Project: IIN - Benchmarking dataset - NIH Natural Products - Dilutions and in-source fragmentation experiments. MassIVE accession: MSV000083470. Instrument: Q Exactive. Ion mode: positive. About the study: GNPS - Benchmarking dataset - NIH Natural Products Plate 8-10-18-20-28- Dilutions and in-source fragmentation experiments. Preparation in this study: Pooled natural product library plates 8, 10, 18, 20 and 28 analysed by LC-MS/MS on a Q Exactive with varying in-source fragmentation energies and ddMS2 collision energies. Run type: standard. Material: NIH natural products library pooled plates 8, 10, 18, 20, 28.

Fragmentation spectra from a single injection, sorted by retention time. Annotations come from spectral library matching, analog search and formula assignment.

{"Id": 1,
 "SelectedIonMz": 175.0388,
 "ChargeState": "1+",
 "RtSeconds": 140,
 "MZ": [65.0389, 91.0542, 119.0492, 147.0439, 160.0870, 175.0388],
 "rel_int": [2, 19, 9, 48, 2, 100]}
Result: Assigned ions: 147.0439 C9H7O2+, 119.0492 C8H7O+, 91.0542 C7H7+. Ion formula C10H7O3+; adduct and structure open. Estimated probability 1.00.

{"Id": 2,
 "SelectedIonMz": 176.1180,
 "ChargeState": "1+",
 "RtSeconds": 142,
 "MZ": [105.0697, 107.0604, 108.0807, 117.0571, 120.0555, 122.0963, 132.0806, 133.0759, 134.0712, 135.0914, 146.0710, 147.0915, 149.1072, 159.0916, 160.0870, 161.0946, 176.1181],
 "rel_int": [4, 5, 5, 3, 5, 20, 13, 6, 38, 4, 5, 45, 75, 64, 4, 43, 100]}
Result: Fragment formulas: 159.0916 C10H11N2+, 149.1072 C9H13N2+, 147.0915 C9H11N2+. Ion formula C10H14N3+; adduct and structure open. Estimated probability 1.00.

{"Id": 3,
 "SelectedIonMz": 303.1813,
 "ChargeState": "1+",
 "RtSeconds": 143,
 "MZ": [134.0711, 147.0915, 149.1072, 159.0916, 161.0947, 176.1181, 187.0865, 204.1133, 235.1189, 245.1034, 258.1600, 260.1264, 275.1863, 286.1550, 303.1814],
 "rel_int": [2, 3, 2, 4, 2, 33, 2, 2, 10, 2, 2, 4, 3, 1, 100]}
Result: Peaks explained: 245.1034 C12H13N4O2+, 235.1189 C11H15N4O2+, 176.1181 C10H14N3+, 159.0916 C10H11N2+, 149.1072 C9H13N2+, 147.0915 C9H11N2+. Level 3: C16H22N4O2 | [M+H]+ | Aurantiamine or isomer | C=CC(C)(C)c1[nH]cnc1C=C1NC(=O)C(C(C)C)NC1=O Alternative with the same formula: C=CC(C)(C)c1[nH]cnc1Cc1[nH]c(=O)c(C(C)C)nc1O.

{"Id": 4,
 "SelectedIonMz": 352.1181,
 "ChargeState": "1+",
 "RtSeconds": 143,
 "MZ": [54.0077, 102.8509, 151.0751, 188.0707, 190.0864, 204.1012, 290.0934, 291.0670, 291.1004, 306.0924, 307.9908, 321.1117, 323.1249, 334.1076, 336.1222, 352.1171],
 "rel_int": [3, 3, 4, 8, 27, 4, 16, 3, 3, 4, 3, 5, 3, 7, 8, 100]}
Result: Main product ions: 334.1076 C20H16NO4+, 291.1004 C19H15O3+, 204.1012 C12H14NO2+, 190.0864 C11H12NO2+, 188.0707 C11H10NO2+, 151.0751 C9H11O2+. Ion formula probably C20H18NO5+. Estimated probability 0.77.

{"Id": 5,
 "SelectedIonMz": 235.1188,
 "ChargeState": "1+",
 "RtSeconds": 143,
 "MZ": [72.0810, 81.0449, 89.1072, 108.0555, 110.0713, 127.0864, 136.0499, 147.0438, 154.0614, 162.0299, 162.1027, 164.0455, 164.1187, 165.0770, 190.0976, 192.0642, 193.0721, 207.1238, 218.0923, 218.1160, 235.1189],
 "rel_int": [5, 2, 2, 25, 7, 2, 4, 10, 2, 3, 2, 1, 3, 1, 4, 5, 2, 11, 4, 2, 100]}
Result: Main product ions: 207.1238 C10H15N4O+, 147.0438 C9H7O2+, 108.0555 C5H6N3+. Ion formula C11H15N4O2+; adduct and structure open. Estimated probability 0.99.

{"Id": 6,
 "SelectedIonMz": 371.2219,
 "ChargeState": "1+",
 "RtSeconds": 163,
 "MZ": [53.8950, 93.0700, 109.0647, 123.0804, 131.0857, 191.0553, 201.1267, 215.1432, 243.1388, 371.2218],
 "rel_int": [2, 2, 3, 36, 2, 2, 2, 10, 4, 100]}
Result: Main product ions: 243.1388 C16H19O2+, 215.1432 C15H19O+, 123.0804 C8H11O+, 109.0647 C7H9O+. Ion formula C23H31O4+; adduct and structure open. Estimated probability 0.99.

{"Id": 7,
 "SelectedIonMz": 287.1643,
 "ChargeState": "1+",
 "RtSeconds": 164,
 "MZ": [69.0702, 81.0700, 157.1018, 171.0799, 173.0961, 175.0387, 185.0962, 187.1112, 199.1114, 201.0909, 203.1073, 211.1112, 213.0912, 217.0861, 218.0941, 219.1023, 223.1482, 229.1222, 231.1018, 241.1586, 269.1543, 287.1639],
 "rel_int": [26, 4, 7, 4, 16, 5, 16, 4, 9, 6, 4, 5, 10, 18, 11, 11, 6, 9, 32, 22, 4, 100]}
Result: Fragments: 231.1018 C14H15O3+, 69.0702 C5H9+. Ion formula C18H23O3+; adduct and structure open. Estimated probability 0.99.

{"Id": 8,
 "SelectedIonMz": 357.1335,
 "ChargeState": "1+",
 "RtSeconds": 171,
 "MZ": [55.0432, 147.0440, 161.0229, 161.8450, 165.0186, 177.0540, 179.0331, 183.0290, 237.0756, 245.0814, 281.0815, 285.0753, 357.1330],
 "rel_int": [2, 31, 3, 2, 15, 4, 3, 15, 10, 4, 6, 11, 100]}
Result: Assigned ions: 285.0753 C16H13O5+, 281.0815 C17H13O4+, 237.0756 C12H13O5+, 183.0290 C8H7O5+, 165.0186 C8H5O4+, 147.0440 C9H7O2+. Level 3: C20H20O6 | [M+H]+ | CC(C)(O)C1Oc2cc3c(cc2C1O)C(=O)CC(c1ccc(O)cc1)O3 or isomer

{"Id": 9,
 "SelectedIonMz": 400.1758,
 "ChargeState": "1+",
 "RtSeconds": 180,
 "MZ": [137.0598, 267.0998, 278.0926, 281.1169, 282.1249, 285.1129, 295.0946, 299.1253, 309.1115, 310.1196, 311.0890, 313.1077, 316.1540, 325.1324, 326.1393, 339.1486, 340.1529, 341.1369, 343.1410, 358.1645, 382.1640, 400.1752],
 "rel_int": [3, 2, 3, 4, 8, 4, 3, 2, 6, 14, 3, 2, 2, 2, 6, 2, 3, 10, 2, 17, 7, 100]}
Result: Fragments: 358.1645 C20H24NO5+, 341.1369 C20H21O5+. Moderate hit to Colchicine, COc1cc2c(c(OC)c1OC)-c1ccc(OC)c(=O)cc1C(NC(C)=O)CC2; C22H25NO6 as [M+H]+. The formula is firmer than the structure.

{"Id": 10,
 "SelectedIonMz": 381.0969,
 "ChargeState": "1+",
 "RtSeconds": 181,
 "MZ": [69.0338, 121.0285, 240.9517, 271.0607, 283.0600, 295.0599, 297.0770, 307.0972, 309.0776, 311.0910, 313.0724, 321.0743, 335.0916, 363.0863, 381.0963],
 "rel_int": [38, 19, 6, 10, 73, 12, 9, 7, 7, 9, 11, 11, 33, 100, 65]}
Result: Ion formula C21H17O7+; adduct and structure open. Estimated probability 1.00.

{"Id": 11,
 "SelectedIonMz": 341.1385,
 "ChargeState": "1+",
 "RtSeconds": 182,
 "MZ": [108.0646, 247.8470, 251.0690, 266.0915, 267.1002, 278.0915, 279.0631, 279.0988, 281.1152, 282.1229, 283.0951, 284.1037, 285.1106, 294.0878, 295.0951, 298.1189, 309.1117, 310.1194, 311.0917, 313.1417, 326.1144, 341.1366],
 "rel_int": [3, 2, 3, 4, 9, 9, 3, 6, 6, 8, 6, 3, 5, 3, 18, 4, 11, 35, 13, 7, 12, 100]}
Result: Peaks explained: 311.0917 C18H15O5+, 309.1117 C19H17O4+, 295.0951 C18H15O4+. Ion formula C20H21O5+; adduct and structure open. Estimated probability 0.99.

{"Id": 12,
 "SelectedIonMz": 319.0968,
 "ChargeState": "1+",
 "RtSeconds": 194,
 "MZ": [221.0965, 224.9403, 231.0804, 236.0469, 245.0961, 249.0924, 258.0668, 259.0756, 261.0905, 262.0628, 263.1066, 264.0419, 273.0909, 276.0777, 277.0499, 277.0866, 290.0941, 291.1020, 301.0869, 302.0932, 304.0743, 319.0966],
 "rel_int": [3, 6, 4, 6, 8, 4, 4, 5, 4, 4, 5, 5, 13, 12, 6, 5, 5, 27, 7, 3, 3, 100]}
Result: Main product ions: 301.0869 C20H13O3+, 291.1020 C19H15O3+, 273.0909 C19H13O2+, 245.0961 C18H13O+. Ion formula C20H15O4+; adduct and structure open. Estimated probability 1.00.

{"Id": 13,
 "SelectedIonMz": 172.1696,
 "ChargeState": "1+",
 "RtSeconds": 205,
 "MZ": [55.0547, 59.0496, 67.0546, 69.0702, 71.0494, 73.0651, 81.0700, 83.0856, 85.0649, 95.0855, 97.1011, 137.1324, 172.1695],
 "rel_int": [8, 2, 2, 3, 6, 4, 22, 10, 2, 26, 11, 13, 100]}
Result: Main product ions: 137.1324 C10H17+, 97.1011 C7H13+, 95.0855 C7H11+, 83.0856 C6H11+, 81.0700 C6H9+, 55.0547 C4H7+. Ion formula C10H22NO+; adduct and structure open. Estimated probability 1.00.

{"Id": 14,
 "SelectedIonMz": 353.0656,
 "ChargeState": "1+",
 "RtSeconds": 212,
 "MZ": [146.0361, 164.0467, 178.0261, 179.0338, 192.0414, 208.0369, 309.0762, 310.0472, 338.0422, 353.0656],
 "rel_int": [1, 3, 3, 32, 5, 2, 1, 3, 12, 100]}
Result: Peaks explained: 309.0762 C18H13O5+, 179.0338 C9H7O4+. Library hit: Daphnoretin; C19H12O7; [M+H]+; COc1cc2cc(Oc3ccc4ccc(=O)oc4c3)c(=O)oc2cc1O.

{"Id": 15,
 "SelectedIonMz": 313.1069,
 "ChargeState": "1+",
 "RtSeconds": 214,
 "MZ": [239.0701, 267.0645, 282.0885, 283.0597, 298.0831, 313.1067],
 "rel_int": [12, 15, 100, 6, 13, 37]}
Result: Ion formula C18H17O5+; adduct and structure open. Estimated probability 0.99.

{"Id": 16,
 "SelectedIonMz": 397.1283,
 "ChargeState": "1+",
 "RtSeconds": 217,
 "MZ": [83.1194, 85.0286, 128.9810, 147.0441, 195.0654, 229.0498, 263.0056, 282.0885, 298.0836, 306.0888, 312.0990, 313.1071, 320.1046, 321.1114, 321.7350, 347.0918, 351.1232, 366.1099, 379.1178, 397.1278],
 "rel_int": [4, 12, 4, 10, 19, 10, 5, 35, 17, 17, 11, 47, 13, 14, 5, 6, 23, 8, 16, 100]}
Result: The precursor loses H2O (water) to 379.1178, CH2O2 (formic acid (or H2O + CO)) to 351.1232. Putatively Podophyllotoxin (C22H22O8, [M+H-H2O]+): COc1cc(C2c3cc4c(cc3C(O)C3COC(=O)C23)OCO4)cc(OC)c1OC Stereochemistry is not determined.

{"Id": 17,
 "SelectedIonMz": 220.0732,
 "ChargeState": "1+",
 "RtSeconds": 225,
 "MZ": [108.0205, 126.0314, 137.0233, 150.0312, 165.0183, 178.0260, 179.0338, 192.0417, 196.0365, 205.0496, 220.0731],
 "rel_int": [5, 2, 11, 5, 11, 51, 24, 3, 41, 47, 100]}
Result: No confident match or formula.

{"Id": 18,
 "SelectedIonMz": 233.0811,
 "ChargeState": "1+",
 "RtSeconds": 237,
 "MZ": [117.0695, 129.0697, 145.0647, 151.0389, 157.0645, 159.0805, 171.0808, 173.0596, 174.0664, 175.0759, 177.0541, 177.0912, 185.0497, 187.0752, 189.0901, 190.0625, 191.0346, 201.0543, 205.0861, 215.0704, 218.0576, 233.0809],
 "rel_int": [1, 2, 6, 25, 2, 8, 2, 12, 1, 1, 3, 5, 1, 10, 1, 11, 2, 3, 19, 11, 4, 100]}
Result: Peaks explained: 205.0861 C12H13O3+, 151.0389 C8H7O3+. Ion formula C13H13O4+; adduct and structure open. Estimated probability 1.00.

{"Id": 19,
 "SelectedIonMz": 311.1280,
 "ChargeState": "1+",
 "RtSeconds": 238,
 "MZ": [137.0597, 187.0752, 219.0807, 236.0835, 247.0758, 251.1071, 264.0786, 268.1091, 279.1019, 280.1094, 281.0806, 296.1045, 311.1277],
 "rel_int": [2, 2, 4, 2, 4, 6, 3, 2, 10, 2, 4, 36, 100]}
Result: Main product ions: 279.1019 C18H15O3+, 251.1071 C17H15O2+. Ion formula C19H19O4+; adduct and structure open. Estimated probability 0.99.

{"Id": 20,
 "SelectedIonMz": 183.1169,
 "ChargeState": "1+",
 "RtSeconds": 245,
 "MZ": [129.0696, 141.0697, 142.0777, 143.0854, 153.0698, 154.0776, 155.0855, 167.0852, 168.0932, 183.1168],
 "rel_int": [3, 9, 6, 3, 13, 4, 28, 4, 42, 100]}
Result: Fragments: 167.0852 C13H11+, 155.0855 C12H11+, 153.0698 C12H9+, 141.0697 C11H9+. Ion formula C14H15+; adduct and structure open. Estimated probability 1.00.

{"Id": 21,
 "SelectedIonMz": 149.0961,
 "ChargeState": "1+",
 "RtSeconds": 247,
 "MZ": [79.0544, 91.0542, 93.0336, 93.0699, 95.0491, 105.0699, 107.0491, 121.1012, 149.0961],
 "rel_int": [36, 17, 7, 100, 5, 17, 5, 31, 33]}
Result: Main product ions: 93.0699 C7H9+, 79.0544 C6H7+. Ion formula C10H13O+; adduct and structure open. Estimated probability 1.00.

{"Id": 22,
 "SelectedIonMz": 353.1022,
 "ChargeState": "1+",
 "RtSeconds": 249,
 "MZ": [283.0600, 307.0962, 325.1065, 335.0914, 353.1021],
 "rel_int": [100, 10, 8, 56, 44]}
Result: Main product ions: 335.0914 C20H15O5+, 283.0600 C16H11O5+. Ion formula C20H17O6+; adduct and structure open. Estimated probability 0.99.

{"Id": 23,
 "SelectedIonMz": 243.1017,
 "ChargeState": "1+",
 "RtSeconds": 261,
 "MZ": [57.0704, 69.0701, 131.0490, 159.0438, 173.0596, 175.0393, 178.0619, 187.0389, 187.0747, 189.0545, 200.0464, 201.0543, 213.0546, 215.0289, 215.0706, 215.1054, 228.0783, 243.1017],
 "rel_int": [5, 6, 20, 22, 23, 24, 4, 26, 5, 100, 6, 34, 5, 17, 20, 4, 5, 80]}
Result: Main product ions: 201.0543 C12H9O3+, 189.0545 C11H9O3+, 187.0389 C11H7O3+, 175.0393 C10H7O3+, 173.0596 C11H9O2+, 159.0438 C10H7O2+. Ion formula C15H15O3+; adduct and structure open. Estimated probability 1.00.

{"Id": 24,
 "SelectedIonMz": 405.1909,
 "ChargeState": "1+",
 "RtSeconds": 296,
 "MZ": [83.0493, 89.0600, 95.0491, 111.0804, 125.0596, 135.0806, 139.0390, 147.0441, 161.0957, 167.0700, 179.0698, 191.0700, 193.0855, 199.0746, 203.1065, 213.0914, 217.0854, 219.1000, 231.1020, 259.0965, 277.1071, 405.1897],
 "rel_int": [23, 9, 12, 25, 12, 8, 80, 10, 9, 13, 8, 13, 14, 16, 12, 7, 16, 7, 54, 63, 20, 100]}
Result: Peaks explained: 259.0965 C15H15O4+, 231.1020 C14H15O3+, 139.0390 C7H7O3+. Ion C22H29O7+, likely [M+H]+ of C22H28O7; structure open. Likely class: Furofurans. Estimated probability 0.92.
Candidates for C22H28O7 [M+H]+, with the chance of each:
  Asteltoxin C, COc1cc(=O)oc(C=CC=CC=CC2OC3OC(C)C(C)(O)C3(C)C2O)c1C, p=0.30
  COc1cc(=O)oc(C=CC=CC2CC3OC4OC(C)C(C)(O)C4(C)C3O2)c1C (in silico), p=0.03
  something else, p=0.67

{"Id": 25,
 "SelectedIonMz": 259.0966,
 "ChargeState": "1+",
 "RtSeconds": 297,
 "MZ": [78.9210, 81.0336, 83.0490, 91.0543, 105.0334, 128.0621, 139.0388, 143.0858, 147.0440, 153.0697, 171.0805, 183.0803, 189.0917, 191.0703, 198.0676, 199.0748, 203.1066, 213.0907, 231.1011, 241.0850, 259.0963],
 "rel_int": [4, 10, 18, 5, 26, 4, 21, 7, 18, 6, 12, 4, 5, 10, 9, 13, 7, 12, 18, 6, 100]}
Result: Assigned ions: 231.1011 C14H15O3+, 139.0388 C7H7O3+, 105.0334 C7H5O+, 83.0490 C5H7O+. Ion formula C15H15O4+; adduct and structure open. Estimated probability 1.00.
